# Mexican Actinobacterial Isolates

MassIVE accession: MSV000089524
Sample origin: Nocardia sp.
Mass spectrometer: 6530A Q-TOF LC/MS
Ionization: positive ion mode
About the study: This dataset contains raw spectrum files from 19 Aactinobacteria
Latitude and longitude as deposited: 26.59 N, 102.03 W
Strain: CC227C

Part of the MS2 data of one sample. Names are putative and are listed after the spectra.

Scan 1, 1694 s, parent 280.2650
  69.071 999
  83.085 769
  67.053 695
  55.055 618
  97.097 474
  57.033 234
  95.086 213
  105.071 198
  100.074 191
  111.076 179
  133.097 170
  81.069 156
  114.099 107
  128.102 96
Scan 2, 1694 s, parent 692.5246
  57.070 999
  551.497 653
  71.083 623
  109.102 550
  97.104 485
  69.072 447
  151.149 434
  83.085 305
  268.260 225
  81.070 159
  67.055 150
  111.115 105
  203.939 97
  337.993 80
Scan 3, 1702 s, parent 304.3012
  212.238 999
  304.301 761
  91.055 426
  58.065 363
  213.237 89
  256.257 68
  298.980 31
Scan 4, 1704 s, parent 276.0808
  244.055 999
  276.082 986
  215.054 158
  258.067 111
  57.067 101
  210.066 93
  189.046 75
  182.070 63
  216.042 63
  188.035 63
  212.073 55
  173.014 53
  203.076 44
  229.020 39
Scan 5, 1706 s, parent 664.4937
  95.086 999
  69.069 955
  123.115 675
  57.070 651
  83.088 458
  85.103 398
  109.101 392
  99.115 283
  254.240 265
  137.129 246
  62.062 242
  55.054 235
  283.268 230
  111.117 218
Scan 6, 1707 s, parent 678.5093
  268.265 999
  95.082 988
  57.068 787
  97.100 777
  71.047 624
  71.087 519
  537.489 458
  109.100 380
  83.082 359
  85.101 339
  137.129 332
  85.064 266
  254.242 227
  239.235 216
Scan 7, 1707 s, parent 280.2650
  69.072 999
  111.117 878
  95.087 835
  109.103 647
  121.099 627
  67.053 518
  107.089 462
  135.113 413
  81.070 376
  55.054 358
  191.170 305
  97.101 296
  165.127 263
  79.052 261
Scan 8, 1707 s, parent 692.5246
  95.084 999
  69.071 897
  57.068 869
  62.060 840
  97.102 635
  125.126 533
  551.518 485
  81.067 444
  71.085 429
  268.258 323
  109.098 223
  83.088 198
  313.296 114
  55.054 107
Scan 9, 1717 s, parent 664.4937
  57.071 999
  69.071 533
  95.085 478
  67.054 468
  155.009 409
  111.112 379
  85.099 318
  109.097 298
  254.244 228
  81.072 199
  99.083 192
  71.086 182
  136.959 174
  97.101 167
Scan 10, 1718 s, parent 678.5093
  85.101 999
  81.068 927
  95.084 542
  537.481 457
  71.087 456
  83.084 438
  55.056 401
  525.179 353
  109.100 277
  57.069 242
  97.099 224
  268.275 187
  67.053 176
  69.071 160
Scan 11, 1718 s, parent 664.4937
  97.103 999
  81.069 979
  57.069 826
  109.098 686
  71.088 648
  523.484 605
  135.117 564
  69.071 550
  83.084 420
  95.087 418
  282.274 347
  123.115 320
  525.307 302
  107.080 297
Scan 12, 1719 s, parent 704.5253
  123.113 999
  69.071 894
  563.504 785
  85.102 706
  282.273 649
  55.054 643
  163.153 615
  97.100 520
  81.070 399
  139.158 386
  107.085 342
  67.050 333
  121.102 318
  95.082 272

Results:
1 (280.2650): Composition C18H34NO+; not identified further. Estimated probability 1.00.
Peak formulas, by exact mass: 55.055 = C4H7+ | 57.033 = C3H5O+ | 67.053 = C5H7+ | 69.071 = C5H9+ | 81.069 = C6H9+ | 83.085 = C6H11+ | 95.086 = C7H11+ | 105.071 = C8H9+
2 (692.5246): phosphatidylethanolamine; PE 32:0; C37H74NO8P; [M+H]+. Only the total of carbons and double bonds is known.
Peak formulas, by exact mass: 57.070 = C4H9+ | 67.055 = C5H7+ | 81.070 = C6H9+ | 83.085 = C6H11+ | 109.102 = C8H13+ | 111.115 = C8H15+ | 151.149 = C11H19+
3 (304.3012): [M]+ of C21H38N: Benzododecinium, CCCCCCCCCCCC[N+](C)(C)Cc1ccccc1, or an isomer much like it. Likely class: Benzene and substituted derivatives.
Peak formulas, by exact mass: 58.065 = C3H8N+ | 91.055 = C7H7+ | 212.238 = C14H30N+ | 304.301 = C21H38N+ precursor
Ranked candidates for C21H38N [M]+: Benzododecinium, CCCCCCCCCCCC[N+](C)(C)Cc1ccccc1, p=93% | not listed, p=7%
4 (276.0808): Tentative: Collismycin A (C13H13N3O2S, [M+H]+), COc1cc(-c2ccccn2)nc(C=NO)c1SC, or a close isomer. Compound class: Organoheterocyclic compounds / Pyridines and derivatives.
Peak formulas, by exact mass: 182.070 = C11H8N3+ | 210.066 = C12H8N3O+ | 244.055 = C12H10N3OS+ | 258.067 = C13H12N3OS+ | 276.082 = C13H14N3O2S+ precursor
5 (664.4937): Composition C35H71NO8P+; not identified further. Likely class: Glycerophospholipids. Estimated probability 1.00.
Peak formulas, by exact mass: 55.054 = C4H7+ | 57.070 = C4H9+ | 69.069 = C5H9+ | 95.086 = C7H11+ | 109.101 = C8H13+ | 111.117 = C8H15+ | 123.115 = C9H15+
6 (678.5093): phosphatidylethanolamine; PE 31:0; C36H72NO8P; [M+H]+. Only the total of carbons and double bonds is known.
Peak formulas, by exact mass: 57.068 = C4H9+ | 71.087 = C5H11+ | 85.064 = C5H9O+ | 85.101 = C6H13+ | 97.100 = C7H13+ | 109.100 = C8H13+ | 239.235 = C16H31O+ | 268.265 = C17H34NO+ | 537.489 = C34H65O4+
7 (280.2650): Composition C18H34NO+; not identified further. Estimated probability 1.00.
Peak formulas, by exact mass: 55.054 = C4H7+ | 67.053 = C5H7+ | 69.072 = C5H9+ | 81.070 = C6H9+ | 95.087 = C7H11+ | 97.101 = C7H13+ | 109.103 = C8H13+ | 111.117 = C8H15+ | 165.127 = C11H17O+
8 (692.5246): Ion C37H75NO8P+, likely [M+H]+ of C37H74NO8P; structure open. Likely class: Glycerophospholipids.
Peak formulas, by exact mass: 55.054 = C4H7+ | 57.068 = C4H9+ | 62.060 = C2H8NO+ | 69.071 = C5H9+ | 71.085 = C5H11+ | 95.084 = C7H11+ | 97.102 = C7H13+
9 (664.4937): Composition C35H71NO8P+; not identified further. Likely class: Glycerophospholipids.
Peak formulas, by exact mass: 57.071 = C4H9+ | 67.054 = C5H7+ | 69.071 = C5H9+ | 71.086 = C5H11+ | 95.085 = C7H11+ | 97.101 = C7H13+ | 155.009 = C3H8O5P+
10 (678.5093): Fragments are those of a phosphatidylethanolamine. Mass fits PE 31:0, C36H72NO8P, as [M+H]+.
Peak formulas, by exact mass: 55.056 = C4H7+ | 57.069 = C4H9+ | 67.053 = C5H7+ | 69.071 = C5H9+ | 71.087 = C5H11+ | 81.068 = C6H9+ | 83.084 = C6H11+ | 85.101 = C6H13+ | 95.084 = C7H11+ | 97.099 = C7H13+ | 109.100 = C8H13+
11 (664.4937): Composition C35H71NO8P+; not identified further. Likely class: Glycerophospholipids. Estimated probability 1.00.
Peak formulas, by exact mass: 57.069 = C4H9+ | 69.071 = C5H9+ | 81.069 = C6H9+ | 83.084 = C6H11+ | 97.103 = C7H13+ | 123.115 = C9H15+ | 135.117 = C10H15+
12 (704.5253): phosphatidylethanolamine; PE 33:1; C38H74NO8P; [M+H]+.
Peak formulas, by exact mass: 55.054 = C4H7+ | 69.071 = C5H9+ | 81.070 = C6H9+ | 85.102 = C6H13+ | 97.100 = C7H13+ | 107.085 = C8H11+ | 121.102 = C9H13+ | 563.504 = C36H67O4+
